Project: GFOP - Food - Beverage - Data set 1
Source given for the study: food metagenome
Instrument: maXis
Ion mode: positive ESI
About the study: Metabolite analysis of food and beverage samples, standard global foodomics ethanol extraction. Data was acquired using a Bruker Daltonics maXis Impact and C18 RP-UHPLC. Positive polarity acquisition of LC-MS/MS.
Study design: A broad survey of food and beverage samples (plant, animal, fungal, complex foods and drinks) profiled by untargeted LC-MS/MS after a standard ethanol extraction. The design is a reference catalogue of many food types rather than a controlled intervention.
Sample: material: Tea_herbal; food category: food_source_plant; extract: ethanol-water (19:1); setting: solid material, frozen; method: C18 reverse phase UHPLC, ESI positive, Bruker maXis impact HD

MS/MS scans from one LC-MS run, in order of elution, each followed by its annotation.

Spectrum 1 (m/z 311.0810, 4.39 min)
strong (>30%): 156.077 [C6H10N3O2+] 108.045 [C6H6NO+] 156.011 [C6H6NO2S+]
medium (5-30%): 311.081 [precursor] 92.050 [C6H6N+] 245.103 [C12H13N4O2+ loss of H2O2S] 154.060 218.022 230.080 173.057 157.080 155.071 [C8H11O3+]
weak (<5%): 141.054 [C7H9O3+] 177.054 145.030
Neutral formula C12H14N4O4S ([M+H]+); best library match Sulfadimethoxine, SMILES COc1cc(NS(=O)(=O)c2ccc(N)cc2)nc(OC)n1. The isomer Sulfadoxine (COc1ncnc(NS(=O)(=O)c2ccc(N)cc2)c1OC) fits about as well.

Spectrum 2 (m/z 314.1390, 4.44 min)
strong (>30%): 177.055 [C10H9O3+ feruloyl acylium] 145.028 [C9H5O2+] 121.065 [C8H9O+]
medium (5-30%): 117.034 [C8H5O+] 149.060 [C9H9O2+] 178.058 103.055 [C8H7+] 146.032 122.068 93.071 [C7H9+]
weak (<5%): 314.139 [precursor] 91.055 [C7H7+ benzyl/tropylium] 105.045
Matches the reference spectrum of feruloyltyramine. Formula C18H19NO4, ion [M+H]+, structure COc1cc(C=CC(=O)NCCc2ccc(O)cc2)ccc1O.

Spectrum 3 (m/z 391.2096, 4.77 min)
strong (>30%): 391.211 [precursor]
medium (5-30%): 227.089 [C9H16NaO5+]
weak (<5%): 225.110 [C10H18NaO4+] 209.115 [C10H18NaO3+] 149.022 373.202 389.247 133.101 [C10H13+]
Likely formula C20H32O6 ([M+Na]+, ion C20H32NaO6+). Estimated probability 0.94.

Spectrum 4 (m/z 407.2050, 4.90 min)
strong (>30%): 407.205 [precursor]
medium (5-30%): 209.114 [C10H18NaO3+]
weak (<5%): 221.078 [C10H14NaO4+] 210.118 203.068 [C10H12NaO3+] 225.111 227.126 [C10H20NaO4+] 389.192 391.214 223.091
Likely formula C20H32O7 ([M+Na]+, ion C20H32NaO7+). Estimated probability 0.97.

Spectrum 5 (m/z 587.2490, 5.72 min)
strong (>30%): 123.044 [C7H7O2+] 437.196 [C26H29O6+] 503.207 [C30H31O7+ loss of CH8O4] 135.117 [C10H15+] 165.055 [C9H9O3+] 467.207 [C27H31O7+]
medium (5-30%): 491.207 [C29H31O7+ loss of C2H8O4] 345.098 [C18H17O7+] 369.098 [C20H17O7+] 181.050 [C9H9O4+] 438.200 247.060 [C13H11O5+] 107.086 [C8H11+] 504.210 411.140 435.179 205.049 327.087 [C18H15O6+] 533.218 [C31H33O8+ loss of 3 H2O] 285.147 303.159 [C18H23O4+] 109.102 [C8H13+] 223.060 [C11H11O5+] 449.196 [C27H29O6+] 273.150 435.146 551.228 [C31H35O9+ loss of 2 H2O] 411.111
Likely formula C31H38O11 ([M+H]+, ion C31H39O11+). Estimated probability 0.94.

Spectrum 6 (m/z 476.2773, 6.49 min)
strong (>30%): 335.259 [C21H35O3+]
medium (5-30%): 304.263 [C20H34NO+] 336.261 121.101 [C9H13+] 149.132 [C11H17+] 119.086 [C9H11+] 95.084 135.119 173.022 [C3H10O6P+] 305.265 261.217 184.073 [C5H15NO4P+] 133.101 [C10H13+] 337.265 109.100 81.069 [C6H9+] 93.070 [C7H9+]
weak (<5%): 167.106 [C10H15O2+] 131.083 107.083 147.111 123.117 98.985
Composition C23H43NO7P+; not identified further. Likely class: Glycerophospholipids. Estimated probability 1.00.

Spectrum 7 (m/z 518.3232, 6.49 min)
strong (>30%): 184.073 [C5H15NO4P+]
medium (5-30%): 518.324 [precursor] 104.107 [C5H14NO+] 125.000 [C2H6O4P+] 185.076
weak (<5%): 500.315 [C26H47NO6P+ loss of H2O] 86.098 335.258
[M+H]+ of LPC 18:3, C26H48NO7P (rule-based lipid annotation). The chain is known only by its carbons and double bonds.

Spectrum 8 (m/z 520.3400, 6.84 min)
strong (>30%): 184.074 [C5H15NO4P+]
medium (5-30%): 104.108 [C5H14NO+] 520.339 [precursor] 125.001 [C2H6O4P+] 185.075
weak (<5%): 502.329 86.097 337.275 258.112
lysophosphatidylcholine; LPC 18:2; C26H50NO7P; [M+H]+.

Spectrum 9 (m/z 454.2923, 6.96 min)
strong (>30%): 313.273 [C19H37O3+]
medium (5-30%): 314.277 282.280 [C18H36NO+] 451.305
weak (<5%): 283.279 315.278 155.011
lysophosphatidylethanolamine; LPE 16:0; C21H44NO7P; [M+H]+. The spectrum gives chain length, not branching or attachment site.

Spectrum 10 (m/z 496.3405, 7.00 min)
strong (>30%): 184.073 [C5H15NO4P+]
medium (5-30%): 496.341 [precursor] 104.108 [C5H14NO+] 125.000 [C2H6O4P+] 185.077
weak (<5%): 313.275 [C19H37O3+] 478.328 [C24H49NO6P+ loss of H2O] 86.097 258.110
Level 3: LPC 16:0 | C24H50NO7P | [M+H]+. The spectrum gives chain length, not branching or attachment site.

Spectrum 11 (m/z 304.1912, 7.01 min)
strong (>30%): 254.155 [C17H20NO+ loss of CH6O2] 198.092 230.118 [C14H16NO2+ loss of C4H10O]
medium (5-30%): 286.180 [C18H24NO2+ loss of H2O] 255.158 231.120 199.096 224.108 [C15H14NO+ loss of C3H12O2]
weak (<5%): 216.103 [C13H14NO2+ loss of C5H12O] 226.123 [C15H16NO+ loss of C3H10O2] 287.183 160.076 [C10H10NO+] 212.141 183.068
Composition C18H26NO3+; not identified further. Estimated probability 0.98.

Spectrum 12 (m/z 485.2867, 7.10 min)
strong (>30%): 313.274 [C19H37O3+]
medium (5-30%): 314.278 155.011 [C3H8O5P+] 239.237 [C16H31O+]
weak (<5%): 173.021 [C3H10O6P+] 98.985 315.278
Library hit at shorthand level: LPG 16:0 | C22H45O9P | [M+H]+. Branching and the place of the chain on the backbone are not determined. Compound class: lysophosphatidylglycerol.
